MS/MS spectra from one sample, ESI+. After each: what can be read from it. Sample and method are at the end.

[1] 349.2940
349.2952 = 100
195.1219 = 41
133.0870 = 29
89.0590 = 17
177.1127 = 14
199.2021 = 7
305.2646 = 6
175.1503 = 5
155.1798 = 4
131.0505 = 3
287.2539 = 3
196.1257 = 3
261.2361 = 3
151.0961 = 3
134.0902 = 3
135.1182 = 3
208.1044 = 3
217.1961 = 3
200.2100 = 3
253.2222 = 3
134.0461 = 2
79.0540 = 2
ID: C19H41O5+; most likely C19H40O5 as [M+H]+. No structure assigned. Likely class: Organooxygen compounds. Confidence 0.95. Elutes at 337 s.
Structure candidates for C19H40O5 [M+H]+, most likely first: 2-[2-[2-(2-undecoxyethoxy)ethoxy]ethoxy]ethanol, CCCCCCCCCCCOCCOCCOCCOCCO, p=37% | 2-[2-[2-[2-(3-methyldecoxy)ethoxy]ethoxy]ethoxy]ethanol, CCCCCCCC(C)CCOCCOCCOCCOCCO, p=8% | 2-[2-[2-[2-(2-methyldecoxy)ethoxy]ethoxy]ethoxy]ethanol, CCCCCCCCC(C)COCCOCCOCCOCCO, p=8% | 2-[2-[2-[2-(7-methyldecoxy)ethoxy]ethoxy]ethoxy]ethanol, CCCC(C)CCCCCCOCCOCCOCCOCCO, p=4% | 2-[2-[2-[2-(8-methyldecoxy)ethoxy]ethoxy]ethoxy]ethanol, CCC(C)CCCCCCCOCCOCCOCCOCCO, p=3% | other, p=40%
Peaks: 79.0540 C6H7+ | 151.0961 C6H15O4+ | 155.1798 C11H23+ | 195.1219 C8H19O5+ | 217.1961 C16H25+ | 349.2952 precursor

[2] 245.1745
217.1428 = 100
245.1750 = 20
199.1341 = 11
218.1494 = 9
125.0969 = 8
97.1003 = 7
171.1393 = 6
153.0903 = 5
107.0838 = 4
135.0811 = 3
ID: Tentative: Diethyl azelate (C13H24O4, [M+H]+), O=C(CCCCCCCC(=O)OCC)OCC, or a close isomer. (Lipids and lipid-like molecules / Fatty Acyls). Elutes at 339 s.
Peaks: 97.1003 C7H13+ | 125.0969 C8H13O+ | 171.1393 C10H19O2+ | 199.1341 C11H19O3+ | 217.1428 C11H21O4+ | 245.1750 precursor

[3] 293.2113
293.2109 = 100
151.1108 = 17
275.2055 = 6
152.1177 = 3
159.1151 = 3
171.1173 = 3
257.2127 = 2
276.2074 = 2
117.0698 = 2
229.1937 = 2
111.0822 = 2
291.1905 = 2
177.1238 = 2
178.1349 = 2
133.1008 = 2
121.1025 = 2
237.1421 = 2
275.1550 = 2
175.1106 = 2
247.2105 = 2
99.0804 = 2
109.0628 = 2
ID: Ion formula C18H29O3+; adduct and structure open. Confidence 0.99. Elutes at 340 s.
Structure candidates for C18H28O3 [M+H]+, most likely first: 12,13(S)-EOTrE, CCC=CCC1OC1=CC=CCCCCCCCC(=O)O, p=10% | Mueggelone, CCC=CCC1OC1C=CC1CCCCCCCC(=O)O1, p=6% | other, p=84%
Peaks: 99.0804 C6H11O+ | 117.0698 C9H9+ | 121.1025 C9H13+ | 133.1008 C10H13+ | 151.1108 C10H15O+ | 175.1106 C12H15O+ | 229.1937 C17H25+ | 293.2109 precursor

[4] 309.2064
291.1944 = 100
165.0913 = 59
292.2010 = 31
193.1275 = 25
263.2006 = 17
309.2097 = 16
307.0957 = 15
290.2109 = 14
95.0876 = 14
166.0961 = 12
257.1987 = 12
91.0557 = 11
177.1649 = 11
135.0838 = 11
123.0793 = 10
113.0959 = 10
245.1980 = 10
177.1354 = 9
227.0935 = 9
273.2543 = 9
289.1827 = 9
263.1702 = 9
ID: Ion formula C18H29O4+; adduct and structure open. Confidence 0.91. Elutes at 350 s.
Peaks: 113.0959 C7H13O+ | 123.0793 C8H11O+ | 165.0913 C10H13O2+ | 177.1649 C13H21+ | 263.2006 C17H27O2+ | 291.1944 C18H27O3+ | 309.2097 precursor

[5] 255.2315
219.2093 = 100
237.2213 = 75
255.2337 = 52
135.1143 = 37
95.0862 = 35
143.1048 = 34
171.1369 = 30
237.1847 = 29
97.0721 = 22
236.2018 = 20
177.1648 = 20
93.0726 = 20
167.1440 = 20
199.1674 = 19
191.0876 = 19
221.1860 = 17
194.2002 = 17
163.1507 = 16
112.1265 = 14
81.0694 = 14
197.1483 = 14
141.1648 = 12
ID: Ion formula C16H31O2+; adduct and structure open. Likely class: Lactones. Confidence 0.99. Elutes at 351 s.
Structure candidates for C16H30O2 [M+H]+, most likely first: 5-hexadecanolide, CCCCCCCCCCCC1CCCC(=O)O1, p=10% | 5-Dodecyldihydro-2(3H)-furanone, CCCCCCCCCCCCC1CCC(=O)O1, p=4% | other, p=86%
Peaks: 81.0694 C6H9+ | 95.0862 C7H11+ | 141.1648 C10H21+ | 167.1440 C11H19O+ | 171.1369 C10H19O2+ | 177.1648 C13H21+ | 219.2093 C16H27+ | 237.2213 C16H29O+ | 255.2337 precursor

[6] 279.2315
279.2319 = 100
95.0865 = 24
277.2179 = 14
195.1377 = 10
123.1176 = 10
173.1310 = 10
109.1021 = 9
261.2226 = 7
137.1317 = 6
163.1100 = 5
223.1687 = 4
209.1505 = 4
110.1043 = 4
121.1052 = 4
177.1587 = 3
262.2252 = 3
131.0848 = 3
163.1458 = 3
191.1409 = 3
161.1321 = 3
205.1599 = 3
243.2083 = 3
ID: Ion formula C18H31O2+; adduct and structure open. Confidence 1.00. Elutes at 355 s.
Peaks: 95.0865 C7H11+ | 109.1021 C8H13+ | 123.1176 C9H15+ | 131.0848 C10H11+ | 137.1317 C10H17+ | 161.1321 C12H17+ | 195.1377 C12H19O2+ | 205.1599 C14H21O+ | 223.1687 C14H23O2+ | 261.2226 C18H29O+ | 279.2319 precursor

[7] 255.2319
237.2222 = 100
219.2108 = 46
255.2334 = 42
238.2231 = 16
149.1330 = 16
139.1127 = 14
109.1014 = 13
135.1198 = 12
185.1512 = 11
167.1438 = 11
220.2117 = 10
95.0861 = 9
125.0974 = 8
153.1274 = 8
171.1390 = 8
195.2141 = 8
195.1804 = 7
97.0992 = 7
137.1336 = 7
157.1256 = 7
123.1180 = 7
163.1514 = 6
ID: Ion formula C16H31O2+; adduct and structure open. Confidence 1.00. Elutes at 359 s.
Peaks: 95.0861 C7H11+ | 109.1014 C8H13+ | 123.1180 C9H15+ | 137.1336 C10H17+ | 139.1127 C9H15O+ | 153.1274 C10H17O+ | 167.1438 C11H19O+ | 171.1390 C10H19O2+ | 219.2108 C16H27+ | 237.2222 C16H29O+ | 255.2334 precursor

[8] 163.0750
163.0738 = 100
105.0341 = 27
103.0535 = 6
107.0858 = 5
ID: C10H11O2+; most likely C10H10O2 as [M+H]+. No structure assigned. Confidence 0.98. Elutes at 361 s.
Structure candidates for C10H10O2 [M+H]+, most likely first: Benzoylacetone, CC(=O)CC(=O)c1ccccc1, p=38% | 5-methylidene-4-oxatricyclo[5.2.1.02,6]dec-8-en-3-one, C=C1OC(=O)C2C3C=CC(C3)C12, p=11% | [6-(2-methoxyethenyl)cyclohexa-2,4-dien-1-ylidene]methanone, COC=CC1C=CC=CC1=C=O, p=11% | tricyclo[5.2.1.02,6]dec-8-ene-3,5-dione, O=C1CC(=O)C2C3C=CC(C3)C12, p=9% | Allyl benzoate, C=CCOC(=O)c1ccccc1, p=9% | other, p=22%
Peaks: 103.0535 C8H7+ | 105.0341 C7H5O+ | 107.0858 C8H11+ | 163.0738 precursor

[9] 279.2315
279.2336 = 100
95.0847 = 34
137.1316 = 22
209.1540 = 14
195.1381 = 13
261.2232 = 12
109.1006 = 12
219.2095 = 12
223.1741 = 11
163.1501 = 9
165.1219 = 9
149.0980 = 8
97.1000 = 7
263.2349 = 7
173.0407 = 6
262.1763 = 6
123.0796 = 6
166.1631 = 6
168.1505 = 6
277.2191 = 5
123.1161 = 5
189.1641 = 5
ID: Ion formula C18H31O2+; adduct and structure open. Confidence 1.00. Elutes at 363 s.
Peaks: 95.0847 C7H11+ | 97.1000 C7H13+ | 109.1006 C8H13+ | 123.0796 C8H11O+ | 123.1161 C9H15+ | 137.1316 C10H17+ | 189.1641 C14H21+ | 195.1381 C12H19O2+ | 209.1540 C13H21O2+ | 219.2095 C16H27+ | 261.2232 C18H29O+ | 279.2336 precursor

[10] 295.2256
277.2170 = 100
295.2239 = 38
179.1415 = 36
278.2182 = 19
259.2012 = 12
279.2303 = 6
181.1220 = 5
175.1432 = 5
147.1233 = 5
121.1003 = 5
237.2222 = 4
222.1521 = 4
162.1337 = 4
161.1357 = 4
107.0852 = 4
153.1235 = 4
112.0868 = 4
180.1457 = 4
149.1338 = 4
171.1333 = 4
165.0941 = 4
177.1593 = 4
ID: C18H31O3+; most likely C18H30O3 as [M+H]+. No structure assigned. Likely class: Fatty Acyls. Confidence 0.96. Elutes at 365 s.
Peaks: 121.1003 C9H13+ | 179.1415 C12H19O+ | 181.1220 C11H17O2+ | 237.2222 C16H29O+ | 277.2170 C18H29O2+ | 295.2239 precursor

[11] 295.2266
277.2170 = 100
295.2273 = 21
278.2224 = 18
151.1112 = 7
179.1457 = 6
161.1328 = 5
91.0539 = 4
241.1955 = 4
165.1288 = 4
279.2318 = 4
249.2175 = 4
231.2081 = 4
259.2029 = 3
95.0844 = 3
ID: C18H30O3, [M+H]+: FA 18:3;O or an isomer (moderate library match). (fatty acid). Elutes at 368 s.
Peaks: 151.1112 C10H15O+ | 161.1328 C12H17+ | 241.1955 C18H25+ | 277.2170 C18H29O2+ | 295.2273 precursor

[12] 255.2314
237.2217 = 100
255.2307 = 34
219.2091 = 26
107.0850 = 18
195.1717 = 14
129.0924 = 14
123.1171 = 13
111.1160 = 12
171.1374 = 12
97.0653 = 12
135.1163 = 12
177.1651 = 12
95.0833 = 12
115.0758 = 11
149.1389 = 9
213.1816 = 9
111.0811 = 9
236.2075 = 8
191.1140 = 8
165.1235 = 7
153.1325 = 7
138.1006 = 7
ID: Ion formula C16H31O2+; adduct and structure open. Confidence 1.00. Elutes at 373 s.
Peaks: 97.0653 C6H9O+ | 107.0850 C8H11+ | 111.0811 C7H11O+ | 111.1160 C8H15+ | 115.0758 C6H11O2+ | 123.1171 C9H15+ | 135.1163 C10H15+ | 171.1374 C10H19O2+ | 177.1651 C13H21+ | 219.2091 C16H27+ | 237.2217 C16H29O+ | 255.2307 precursor

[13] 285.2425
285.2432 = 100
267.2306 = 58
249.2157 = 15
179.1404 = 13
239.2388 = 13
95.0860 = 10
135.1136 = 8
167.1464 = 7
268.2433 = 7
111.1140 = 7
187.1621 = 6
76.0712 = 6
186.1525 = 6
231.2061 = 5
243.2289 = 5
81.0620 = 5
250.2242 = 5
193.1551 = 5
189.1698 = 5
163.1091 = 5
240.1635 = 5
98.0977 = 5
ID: Ion formula C17H33O3+; adduct and structure open. Confidence 0.94. Elutes at 376 s.
Peaks: 95.0860 C7H11+ | 239.2388 C16H31O+ | 267.2306 C17H31O2+ | 285.2432 precursor

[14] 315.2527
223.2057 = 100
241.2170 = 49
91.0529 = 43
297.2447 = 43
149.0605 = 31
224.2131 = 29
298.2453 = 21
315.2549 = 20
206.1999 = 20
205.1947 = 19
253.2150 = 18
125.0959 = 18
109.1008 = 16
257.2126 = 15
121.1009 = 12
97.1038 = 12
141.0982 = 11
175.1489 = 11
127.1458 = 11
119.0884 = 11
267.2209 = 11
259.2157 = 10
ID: C18H35O4+; most likely C18H34O4 as [M+H]+. No structure assigned. Confidence 0.80. Elutes at 378 s.
Peaks: 91.0529 C7H7+ | 109.1008 C8H13+ | 121.1009 C9H13+ | 125.0959 C8H13O+ | 205.1947 C15H25+ | 223.2057 C15H27O+ | 241.2170 C15H29O2+ | 253.2150 C16H29O2+ | 257.2126 C15H29O3+ | 297.2447 C18H33O3+ | 315.2549 precursor

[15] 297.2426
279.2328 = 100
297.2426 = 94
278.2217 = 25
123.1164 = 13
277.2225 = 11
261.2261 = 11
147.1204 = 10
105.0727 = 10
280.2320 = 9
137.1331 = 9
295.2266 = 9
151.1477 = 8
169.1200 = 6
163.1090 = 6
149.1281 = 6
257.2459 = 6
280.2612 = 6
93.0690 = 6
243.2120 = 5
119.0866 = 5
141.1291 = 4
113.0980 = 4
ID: Ion formula C18H33O3+; adduct and structure open. Confidence 1.00. Elutes at 380 s.
Peaks: 93.0690 C7H9+ | 119.0866 C9H11+ | 123.1164 C9H15+ | 137.1331 C10H17+ | 151.1477 C11H19+ | 243.2120 C18H27+ | 279.2328 C18H31O2+ | 297.2426 precursor

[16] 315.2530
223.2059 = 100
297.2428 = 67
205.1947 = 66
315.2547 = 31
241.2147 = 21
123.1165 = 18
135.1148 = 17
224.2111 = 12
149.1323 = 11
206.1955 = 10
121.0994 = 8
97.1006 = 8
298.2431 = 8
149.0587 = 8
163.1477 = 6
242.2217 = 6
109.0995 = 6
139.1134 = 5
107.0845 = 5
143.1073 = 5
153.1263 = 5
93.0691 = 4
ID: Ion formula C18H35O4+; adduct and structure open. Likely class: Glycerolipids. Confidence 1.00. Elutes at 382 s.
Peaks: 93.0691 C7H9+ | 97.1006 C7H13+ | 107.0845 C8H11+ | 123.1165 C9H15+ | 143.1073 C8H15O2+ | 149.1323 C11H17+ | 153.1263 C10H17O+ | 163.1477 C12H19+ | 205.1947 C15H25+ | 223.2059 C15H27O+ | 241.2147 C15H29O2+ | 297.2428 C18H33O3+ | 315.2547 precursor

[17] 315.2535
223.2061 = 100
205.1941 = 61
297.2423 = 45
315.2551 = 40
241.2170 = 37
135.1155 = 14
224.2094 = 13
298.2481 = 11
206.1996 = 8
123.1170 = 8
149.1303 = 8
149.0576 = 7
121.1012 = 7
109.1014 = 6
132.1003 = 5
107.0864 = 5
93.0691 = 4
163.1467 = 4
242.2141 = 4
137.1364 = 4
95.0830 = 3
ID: Ion formula C18H35O4+; adduct and structure open. Confidence 1.00. Elutes at 383 s.
Peaks: 107.0864 C8H11+ | 109.1014 C8H13+ | 121.1012 C9H13+ | 123.1170 C9H15+ | 135.1155 C10H15+ | 205.1941 C15H25+ | 223.2061 C15H27O+ | 241.2170 C15H29O2+ | 297.2423 C18H33O3+ | 315.2551 precursor

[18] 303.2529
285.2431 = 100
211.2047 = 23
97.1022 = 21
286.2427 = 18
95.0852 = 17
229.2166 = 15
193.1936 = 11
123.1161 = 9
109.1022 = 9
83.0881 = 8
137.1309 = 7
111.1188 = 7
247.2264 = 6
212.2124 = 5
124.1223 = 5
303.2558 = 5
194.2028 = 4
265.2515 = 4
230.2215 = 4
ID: Tentative: MG 14:0 (C17H34O4, [M+H]+). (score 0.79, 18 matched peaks). Elutes at 383 s.
Peaks: 95.0852 C7H11+ | 97.1022 C7H13+ | 109.1022 C8H13+ | 123.1161 C9H15+ | 193.1936 C14H25+ | 211.2047 C14H27O+ | 229.2166 C14H29O2+ | 247.2264 C14H31O3+ | 285.2431 C17H33O3+ | 303.2558 precursor

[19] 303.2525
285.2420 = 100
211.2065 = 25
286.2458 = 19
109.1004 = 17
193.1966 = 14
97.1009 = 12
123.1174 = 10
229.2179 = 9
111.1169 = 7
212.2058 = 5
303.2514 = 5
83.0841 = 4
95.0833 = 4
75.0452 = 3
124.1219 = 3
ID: Tentative: MG 14:0 (C17H34O4, [M+H]+). (monoacylglycerol). Elutes at 384 s.
Peaks: 75.0452 C3H7O2+ | 97.1009 C7H13+ | 109.1004 C8H13+ | 111.1169 C8H15+ | 123.1174 C9H15+ | 193.1966 C14H25+ | 211.2065 C14H27O+ | 229.2179 C14H29O2+ | 285.2420 C17H33O3+ | 303.2514 precursor

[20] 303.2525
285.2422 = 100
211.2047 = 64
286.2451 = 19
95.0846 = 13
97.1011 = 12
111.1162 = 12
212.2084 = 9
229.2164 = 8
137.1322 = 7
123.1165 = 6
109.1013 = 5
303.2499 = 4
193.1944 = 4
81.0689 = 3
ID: [M+H]+ of MG 14:0, C17H34O4; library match, given at the level the spectrum supports. Branching and the place of the chain on the backbone are not determined. Elutes at 389 s.
Peaks: 81.0689 C6H9+ | 95.0846 C7H11+ | 97.1011 C7H13+ | 109.1013 C8H13+ | 111.1162 C8H15+ | 123.1165 C9H15+ | 137.1322 C10H17+ | 193.1944 C14H25+ | 211.2047 C14H27O+ | 229.2164 C14H29O2+ | 285.2422 C17H33O3+ | 303.2499 precursor

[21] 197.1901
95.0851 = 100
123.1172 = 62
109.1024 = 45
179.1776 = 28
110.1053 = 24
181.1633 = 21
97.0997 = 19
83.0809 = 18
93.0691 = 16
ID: Ion formula C13H25O+; adduct and structure open. Confidence 1.00. Elutes at 389 s.
Peaks: 93.0691 C7H9+ | 95.0851 C7H11+ | 109.1024 C8H13+ | 123.1172 C9H15+

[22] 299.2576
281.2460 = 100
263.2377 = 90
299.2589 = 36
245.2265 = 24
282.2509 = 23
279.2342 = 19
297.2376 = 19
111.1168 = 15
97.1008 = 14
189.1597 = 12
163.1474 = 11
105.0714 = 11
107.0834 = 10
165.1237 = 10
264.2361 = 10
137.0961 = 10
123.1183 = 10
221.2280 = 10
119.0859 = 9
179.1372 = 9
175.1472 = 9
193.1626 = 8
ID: Ion formula C18H35O3+; adduct and structure open. Confidence 0.99. Elutes at 392 s.
Peaks: 97.1008 C7H13+ | 111.1168 C8H15+ | 119.0859 C9H11+ | 137.0961 C9H13O+ | 163.1474 C12H19+ | 221.2280 C16H29+ | 245.2265 C18H29+ | 263.2377 C18H31O+ | 281.2460 C18H33O2+ | 299.2589 precursor

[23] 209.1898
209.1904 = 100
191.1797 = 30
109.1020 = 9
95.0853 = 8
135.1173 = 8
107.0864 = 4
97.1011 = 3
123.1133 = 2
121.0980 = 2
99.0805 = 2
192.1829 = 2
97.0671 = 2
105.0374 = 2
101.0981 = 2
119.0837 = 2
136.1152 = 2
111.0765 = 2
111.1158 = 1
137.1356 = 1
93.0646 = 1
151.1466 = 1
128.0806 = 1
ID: Ion formula C14H25O+; adduct and structure open. Confidence 1.00. Elutes at 393 s.
Peaks: 95.0853 C7H11+ | 97.1011 C7H13+ | 99.0805 C6H11O+ | 107.0864 C8H11+ | 109.1020 C8H13+ | 111.1158 C8H15+ | 135.1173 C10H15+ | 191.1797 C14H23+ | 209.1904 precursor

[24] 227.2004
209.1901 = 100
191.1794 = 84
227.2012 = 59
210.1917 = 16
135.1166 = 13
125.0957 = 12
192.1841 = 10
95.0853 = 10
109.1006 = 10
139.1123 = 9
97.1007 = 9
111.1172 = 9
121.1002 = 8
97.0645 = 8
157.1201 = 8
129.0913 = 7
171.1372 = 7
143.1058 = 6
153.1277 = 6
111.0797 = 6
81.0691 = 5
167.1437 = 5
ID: Ion formula C14H27O2+; adduct and structure open. Likely class: Lactones. Confidence 1.00. Elutes at 394 s.
Peaks: 81.0691 C6H9+ | 95.0853 C7H11+ | 97.0645 C6H9O+ | 97.1007 C7H13+ | 109.1006 C8H13+ | 111.0797 C7H11O+ | 111.1172 C8H15+ | 121.1002 C9H13+ | 125.0957 C8H13O+ | 129.0913 C7H13O2+ | 139.1123 C9H15O+ | 143.1058 C8H15O2+ | 153.1277 C10H17O+ | 167.1437 C11H19O+ | 171.1372 C10H19O2+ | 191.1794 C14H23+ | 209.1901 C14H25O+ | 227.2012 precursor

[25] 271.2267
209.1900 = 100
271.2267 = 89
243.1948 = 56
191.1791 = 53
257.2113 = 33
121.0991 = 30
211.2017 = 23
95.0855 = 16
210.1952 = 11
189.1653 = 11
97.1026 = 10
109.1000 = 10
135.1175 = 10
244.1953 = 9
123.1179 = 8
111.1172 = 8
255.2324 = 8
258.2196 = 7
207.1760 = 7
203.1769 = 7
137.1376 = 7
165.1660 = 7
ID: Ion formula C16H31O3+; adduct and structure open. Confidence 0.93. Elutes at 396 s.
Peaks: 95.0855 C7H11+ | 109.1000 C8H13+ | 111.1172 C8H15+ | 123.1179 C9H15+ | 135.1175 C10H15+ | 191.1791 C14H23+ | 207.1760 C14H23O+ | 209.1900 C14H25O+ | 243.1948 C14H27O3+ | 257.2113 C15H29O3+ | 271.2267 precursor

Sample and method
Species: Homo sapiens
Mass spectrometer: maXis
Preparation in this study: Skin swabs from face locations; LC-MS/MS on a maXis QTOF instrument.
Time: day 1, 4 hours after first use
Treatment: Colgate facial cleanser
Material: facial skin swab
Title: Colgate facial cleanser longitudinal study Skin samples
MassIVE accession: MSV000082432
